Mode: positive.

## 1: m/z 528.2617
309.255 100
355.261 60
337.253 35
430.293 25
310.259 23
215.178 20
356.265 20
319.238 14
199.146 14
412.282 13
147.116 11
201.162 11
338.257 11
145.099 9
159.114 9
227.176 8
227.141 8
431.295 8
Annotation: C26H42NO8S+; most likely C26H41NO8S as [M+H]+. No structure assigned. Class: Steroids and steroid derivatives. Observed at 4.5 min.
Structure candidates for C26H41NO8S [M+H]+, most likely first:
  CC(CCC(=O)NCC(=O)O)C1CCC2C3CCC4CC(OS(=O)(=O)O)CCC4(C)C3CC(=O)C12C (in silico) (21%)
  other (79%)
Peaks:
  430.293 C26H40NO4+ loss of H2O4S
  412.282 C23H42NO3S+
  319.238 C24H31+
  227.176 C17H23+
  227.141 C16H19O+
  215.178 C16H23+
  201.162 C15H21+
  199.146 C15H19+
  159.114 C12H15+
  147.116 C11H15+
  145.099 C11H13+

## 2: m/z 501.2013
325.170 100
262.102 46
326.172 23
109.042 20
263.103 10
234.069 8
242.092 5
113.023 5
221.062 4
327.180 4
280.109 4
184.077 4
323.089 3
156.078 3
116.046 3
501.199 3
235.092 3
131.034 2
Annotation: C26H30FN2O7+; most likely C26H29FN2O7 as [M+H]+. No structure assigned. Observed at 3.9 min.
Structure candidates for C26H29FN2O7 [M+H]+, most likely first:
  CN(C)CCC=C(c1ccc(F)cc1)c1ccc(C#N)cc1COC1OC(C(=O)O)C(O)C(O)C1O (in silico) (9%)
  CCN(CCCC1(c2ccc(F)cc2)OCc2cc(C#N)ccc21)C1OC(C(=O)O)C(O)C(O)C1O (in silico) (3%)
  C[N+](C)(CCCC1(c2ccc(F)cc2)OCc2cc(C#N)ccc21)C1OC(C(=O)[O-])C(O)C(O)C1O (in silico) (3%)
  other (85%)
Peaks:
  501.199 precursor
  325.170 C20H22FN2O+
  262.102 C18H13FN+
  234.069 C16H9FN+
  109.042 C7H6F+

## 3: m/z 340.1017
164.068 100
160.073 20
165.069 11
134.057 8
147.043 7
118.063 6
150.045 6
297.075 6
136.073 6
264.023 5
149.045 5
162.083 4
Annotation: C15H18NO8+; most likely C15H17NO8 as [M+H]+. No structure assigned. Class: Organooxygen compounds. Observed at 2.6 min.
Peaks:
  164.068 C9H10NO2+
  160.073 C10H10NO+
  149.045 C5H9O5+
  147.043 C9H7O2+
  136.073 C8H10NO+
  134.057 C8H8NO+
  118.063 C8H8N+

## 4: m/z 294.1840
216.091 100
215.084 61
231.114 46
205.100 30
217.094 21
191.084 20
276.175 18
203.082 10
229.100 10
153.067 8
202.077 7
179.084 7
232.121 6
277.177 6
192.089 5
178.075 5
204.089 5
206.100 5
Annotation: C20H24NO+; most likely C20H23NO as [M+H]+. No structure assigned. Class: Dibenzocycloheptenes. Observed at 3.6 min.
Structure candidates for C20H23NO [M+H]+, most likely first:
  E-10-Hydroxyamitriptyline, CN(C)CCC=C1c2ccccc2CC(O)c2ccccc21 (47%)
  CN(C)CCCC1(O)C=c2ccccc2=Cc2ccccc21 (9%)
  CN(C)CCCC1(O)c2ccccc2C=Cc2ccccc21 (5%)
  other (39%)
Peaks:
  276.175 C20H22N+ loss of H2O
  231.114 C18H15+ loss of C2H9NO
  205.100 C16H13+ loss of C4H11NO
  191.084 C15H11+
  179.084 C14H11+
  153.067 C12H9+

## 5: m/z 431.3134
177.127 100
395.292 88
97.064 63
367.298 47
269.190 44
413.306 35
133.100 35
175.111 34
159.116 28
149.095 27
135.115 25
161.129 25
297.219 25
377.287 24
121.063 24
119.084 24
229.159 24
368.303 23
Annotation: C27H42O4, seen as [M+H]+; assigned to CC(CCCC(C)C1CCC2C3C(O)CC4=CC(=O)CCC4(C)C3CCC12C)C(=O)O. Class: Steroids and steroid derivatives. Observed at 6.4 min.
Structure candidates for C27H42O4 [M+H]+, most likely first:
  CC(CCCC(C)C1CCC2C3C(O)CC4=CC(=O)CCC4(C)C3CCC12C)C(=O)O (91%)
  other (9%)
Peaks:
  395.292 C27H39O2+ loss of 2 H2O
  367.298 C26H39O+ loss of CH2O2 + H2O
  297.219 C21H29O+
  269.190 C19H25O+
  229.159 C16H21O+
  177.127 C12H17O+
  175.111 C12H15O+
  159.116 C12H15+
  149.095 C10H13O+
  135.115 C10H15+
  133.100 C10H13+
  121.063 C8H9O+
  119.084 C9H11+
  97.064 C6H9O+

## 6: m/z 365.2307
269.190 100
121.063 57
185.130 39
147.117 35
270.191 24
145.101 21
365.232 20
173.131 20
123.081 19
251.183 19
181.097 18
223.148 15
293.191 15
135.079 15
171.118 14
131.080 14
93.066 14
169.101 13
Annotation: C21H33O5+; most likely C21H32O5 as [M+H]+. No structure assigned. Class: Steroids and steroid derivatives. Observed at 3.9 min.
Structure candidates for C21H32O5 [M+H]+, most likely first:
  20alpha-Dihydrocortisol, CC12CCC(=O)C=C1CCC1C2C(O)CC2(C)C1CCC2(O)C(O)CO (46%)
  CC12C(=CC(=O)CC1O)CCC1C2CCC2(C)C1CCC2(O)C(O)CO (8%)
  other (46%)
Peaks:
  365.232 precursor
  269.190 C19H25O+ loss of C2H8O4
  251.183 C12H27O5+
  185.130 C14H17+
  173.131 C13H17+
  169.101 C13H13+
  147.117 C11H15+
  145.101 C11H13+
  135.079 C9H11O+
  123.081 C8H11O+
  121.063 C8H9O+

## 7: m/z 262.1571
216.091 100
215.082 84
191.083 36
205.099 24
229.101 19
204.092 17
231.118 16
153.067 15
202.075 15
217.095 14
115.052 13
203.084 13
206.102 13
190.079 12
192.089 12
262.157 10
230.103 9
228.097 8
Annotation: The ion is C19H20N+. Class: Dibenzocycloheptenes. Observed at 3.5 min.
Peaks:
  262.157 precursor
  205.099 C16H13+ loss of C3H7N
  203.084 C16H11+ loss of C3H9N
  191.083 C15H11+ loss of C4H9N
  115.052 C9H7+

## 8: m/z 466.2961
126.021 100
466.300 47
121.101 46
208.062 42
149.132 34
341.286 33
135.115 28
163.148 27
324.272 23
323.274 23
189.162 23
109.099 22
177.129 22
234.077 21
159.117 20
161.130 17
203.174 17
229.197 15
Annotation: The ion is C26H44NO4S+. Class: Steroids and steroid derivatives. Observed at 5.7 min.
Peaks:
  466.300 precursor
  341.286 C21H41OS+
  324.272 C20H38NS+
  234.077 C9H16NO4S+
  229.197 C14H29S+
  208.062 C7H14NO4S+
  189.162 C14H21+
  177.129 C9H21OS+
  163.148 C12H19+
  161.130 C12H17+
  159.117 C12H15+
  149.132 C11H17+
  135.115 C10H15+
  126.021 C2H8NO3S+
  121.101 C9H13+
  109.099 C8H13+

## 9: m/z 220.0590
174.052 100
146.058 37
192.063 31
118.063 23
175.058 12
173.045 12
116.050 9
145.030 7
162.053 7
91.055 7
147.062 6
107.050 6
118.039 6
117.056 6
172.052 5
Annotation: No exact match. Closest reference: Caffeic acid, O=C(O)C=Cc1ccc(O)c(O)c1 ([M+H-H2O]+ 163.0390), shifted by +57.0215 (+C2H3NO). Ion formula C11H10NO4+. The link is tentative. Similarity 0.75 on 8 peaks. Observed at 2.6 min.
Peaks:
  192.063 C10H10NO3+ loss of CO
  174.052 C10H8NO2+ loss of CH2O2
  146.058 C9H8NO+ loss of C2H2O3
  118.063 C8H8N+
  107.050 C7H7O+

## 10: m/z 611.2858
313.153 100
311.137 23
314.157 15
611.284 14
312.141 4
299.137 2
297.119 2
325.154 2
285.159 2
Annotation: C33H40N4NaO6+; most likely C33H40N4O6 as [M+Na]+. No structure assigned. Class: Tetrapyrroles and derivatives. This ion alone may not settle the call. Observed at 6.5 min.

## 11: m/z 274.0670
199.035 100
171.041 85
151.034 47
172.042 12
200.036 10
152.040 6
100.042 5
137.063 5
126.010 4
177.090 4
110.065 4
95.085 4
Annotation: The ion is C12H11F3NO3+. Observed at 4.4 min.
Peaks:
  199.035 C10H6F3O+ loss of C2H5NO2
  171.041 C9H6F3+
  95.085 C7H11+

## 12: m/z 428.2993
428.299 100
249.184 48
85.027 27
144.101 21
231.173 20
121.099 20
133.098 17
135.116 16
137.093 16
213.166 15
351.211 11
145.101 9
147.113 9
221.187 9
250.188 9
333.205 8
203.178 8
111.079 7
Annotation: Level 3: CAR 16:2;O2 | C23H41NO6 | [M+H]+. The places of the oxygens and of any double bond are not determined. Observed at 4.9 min.
Peaks:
  428.299 precursor
  351.211 C20H31O5+ loss of C3H11NO
  333.205 C20H29O4+ loss of C3H13NO2
  249.184 C16H25O2+
  231.173 C16H23O+
  221.187 C15H25O+
  203.178 C15H23+
  145.101 C11H13+
  144.101 C7H14NO2+
  135.116 C10H15+
  133.098 C10H13+
  121.099 C9H13+
  111.079 C7H11O+
  85.027 C4H5O2+

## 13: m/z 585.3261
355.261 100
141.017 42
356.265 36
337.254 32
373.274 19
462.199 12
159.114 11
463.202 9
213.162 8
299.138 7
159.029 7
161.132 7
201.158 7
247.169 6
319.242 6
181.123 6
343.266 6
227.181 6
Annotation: Tentative: Cholic acid glucuronide (C30H48O11, [M+H]+), C12CCC(C(C)CCC(=O)O)C1(C)C(O)CC1C2C(O)CC2CC(OC3OC(C(=O)O)C(O)C(O)C3O)CCC21C, or a close isomer. Compound class: Lipids and lipid-like molecules / Steroids and steroid derivatives. Observed at 4.7 min.
Peaks:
  373.274 C24H37O3+
  355.261 C24H35O2+
  337.254 C17H37O6+
  247.169 C16H23O2+
  213.162 C16H21+
  161.132 C12H17+
  159.114 C12H15+
  141.017 C6H5O4+

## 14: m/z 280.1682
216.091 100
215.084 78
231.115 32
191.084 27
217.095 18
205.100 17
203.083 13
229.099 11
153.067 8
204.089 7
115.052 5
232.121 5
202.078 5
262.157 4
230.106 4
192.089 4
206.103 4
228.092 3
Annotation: The ion is C19H22NO+. Class: Dibenzocycloheptenes. Observed at 3.5 min.
Peaks:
  262.157 C19H20N+ loss of H2O
  231.115 C18H15+ loss of CH7NO
  205.100 C16H13+ loss of C3H9NO
  203.083 C16H11+ loss of C3H11NO
  191.084 C15H11+ loss of C4H11NO
  153.067 C12H9+
  115.052 C9H7+

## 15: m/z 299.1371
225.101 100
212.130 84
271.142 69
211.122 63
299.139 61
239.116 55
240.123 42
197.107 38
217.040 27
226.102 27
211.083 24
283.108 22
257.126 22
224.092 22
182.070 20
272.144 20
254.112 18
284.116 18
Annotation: The ion is C17H19N2O3+. Observed at 4.0 min.
Peaks:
  299.139 precursor
  283.108 C16H15N2O3+ loss of CH4
  271.142 C16H19N2O2+ loss of CO
  257.126 C15H17N2O2+ loss of C2H2O
  239.116 C15H15N2O+ loss of C2H4O2
  225.101 C14H13N2O+ loss of C3H6O2
  211.122 C14H15N2+ loss of C3H4O3
  211.083 C13H11N2O+ loss of C4H8O2
  197.107 C13H13N2+

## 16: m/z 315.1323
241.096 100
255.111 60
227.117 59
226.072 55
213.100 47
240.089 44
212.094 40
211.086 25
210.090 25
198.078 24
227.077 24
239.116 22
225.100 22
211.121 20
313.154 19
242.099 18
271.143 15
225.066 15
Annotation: C17H19N2O4+; most likely C17H18N2O4 as [M+H]+. No structure assigned. Observed at 4.3 min.
Peaks:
  271.143 C16H19N2O2+ loss of CO2
  255.111 C15H15N2O2+ loss of C2H4O2
  241.096 C14H13N2O2+ loss of C3H6O2
  239.116 C15H15N2O+ loss of C2H4O3
  227.117 C14H15N2O+ loss of C3H4O3
  225.100 C14H13N2O+ loss of C3H6O3
  225.066 C13H9N2O2+ loss of C4H10O2
  213.100 C13H13N2O+
  211.121 C14H15N2+
  211.086 C13H11N2O+
  210.090 C14H12NO+

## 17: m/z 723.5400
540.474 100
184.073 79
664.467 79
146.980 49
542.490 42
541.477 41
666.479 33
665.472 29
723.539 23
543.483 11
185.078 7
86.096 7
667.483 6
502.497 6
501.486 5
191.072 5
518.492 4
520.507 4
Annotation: C39H77N2NaO6P+; most likely C39H77N2O6P as [M+Na]+. No structure assigned. Observed at 8.4 min.
Peaks:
  723.539 precursor
  666.479 C36H70NNaO6P+ loss of C3H7N
  664.467 C36H68NNaO6P+ loss of C3H9N
  518.492 C34H64NO2+
  502.497 C34H64NO+
  86.096 C5H12N+

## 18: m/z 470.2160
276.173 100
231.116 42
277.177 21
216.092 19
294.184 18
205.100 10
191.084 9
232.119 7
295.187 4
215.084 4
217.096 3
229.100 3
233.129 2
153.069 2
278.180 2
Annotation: C26H32NO7+; most likely C26H31NO7 as [M+H]+. No structure assigned. Class: Organooxygen compounds. Observed at 3.3 min.
Structure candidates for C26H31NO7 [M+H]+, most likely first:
  CN(C)CCC=C1c2ccccc2CC(OC2OC(C(=O)O)C(O)C(O)C2O)c2ccccc21 (in silico) (18%)
  C[N+](C)(CCC=C1c2ccccc2CC(O)c2ccccc21)C1OC(C(=O)[O-])C(O)C(O)C1O (9%)
  other (73%)
Peaks:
  294.184 C20H24NO+
  276.173 C20H22N+
  231.116 C18H15+
  205.100 C16H13+
  191.084 C15H11+

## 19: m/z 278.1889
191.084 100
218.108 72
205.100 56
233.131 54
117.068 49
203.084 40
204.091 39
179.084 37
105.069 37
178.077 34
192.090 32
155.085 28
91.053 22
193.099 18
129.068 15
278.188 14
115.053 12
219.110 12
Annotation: C20H23N, seen as [M+H]+. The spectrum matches Amitriptyline, N(C)(C)CCC=C1c2ccccc2CCc2ccccc21 (MSI level 2). Belongs to Dibenzocycloheptenes. Observed at 4.6 min.
Peaks:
  278.188 precursor
  233.131 C18H17+ loss of C2H7N
  205.100 C16H13+ (*C=C1c2ccccc2CCc2ccccc21)
  193.099 C15H13+ loss of C5H11N
  191.084 C15H11+ loss of C5H13N
  179.084 C14H11+ loss of C6H13N
  155.085 C12H11+
  129.068 C10H9+
  117.068 C9H9+
  115.053 C9H7+
  105.069 C8H9+
  91.053 C7H7+ benzyl/tropylium

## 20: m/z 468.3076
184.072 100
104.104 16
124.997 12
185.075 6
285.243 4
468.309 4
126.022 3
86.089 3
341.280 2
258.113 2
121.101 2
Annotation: The ion is C22H47NO7P+. Class: Glycerophospholipids. Observed at 6.0 min.
Peaks:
  468.309 precursor
  184.072 C5H15NO4P+

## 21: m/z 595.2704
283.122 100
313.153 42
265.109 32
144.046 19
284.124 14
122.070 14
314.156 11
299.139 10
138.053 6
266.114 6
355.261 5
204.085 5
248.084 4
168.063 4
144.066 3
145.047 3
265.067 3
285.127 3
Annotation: Unassigned. Observed at 4.6 min.

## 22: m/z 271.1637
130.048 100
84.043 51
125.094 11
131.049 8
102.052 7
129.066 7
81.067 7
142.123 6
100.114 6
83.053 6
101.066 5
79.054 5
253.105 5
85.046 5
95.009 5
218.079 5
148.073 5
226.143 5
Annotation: C13H23N2O4+; most likely C13H22N2O4 as [M+H]+. No structure assigned. Class: Carboxylic acids and derivatives. Observed at 3.4 min.
Peaks:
  226.143 C12H20NO3+ loss of CH3NO
  130.048 C5H8NO3+
  129.066 C5H9N2O2+
  125.094 C8H13O+
  84.043 C4H6NO+
  79.054 C6H7+

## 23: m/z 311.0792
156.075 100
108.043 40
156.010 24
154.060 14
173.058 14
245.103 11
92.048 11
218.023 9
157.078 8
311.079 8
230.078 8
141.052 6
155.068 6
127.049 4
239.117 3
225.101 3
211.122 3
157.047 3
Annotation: The ion is C12H15N4O4S+. Class: Benzene and substituted derivatives. Observed at 3.8 min.
Peaks:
  311.079 precursor
  245.103 C12H13N4O2+ loss of H2O2S
  218.023 C6H8N3O4S+ loss of C6H7N
  156.075 C6H10N3O2+
  156.010 C6H6NO2S+
  155.068 C8H11O3+
  154.060 C6H8N3O2+
  127.049 C5H7N2O2+
  108.043 C6H6NO+
  92.048 C6H6N+

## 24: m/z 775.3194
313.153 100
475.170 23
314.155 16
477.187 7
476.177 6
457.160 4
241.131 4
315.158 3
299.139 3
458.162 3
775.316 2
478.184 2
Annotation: C40H47N4O12+; most likely C40H46N4O12 as [M+H]+. No structure assigned. Class: Tetrapyrroles and derivatives. Observed at 5.5 min.
Peaks:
  775.316 precursor
  313.153 C18H21N2O3+
  241.131 C15H17N2O+

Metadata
Organism: Homo sapiens
MS platform: maXis
This injection: material: plasma
Study: S aureus infection biomarkers
Repository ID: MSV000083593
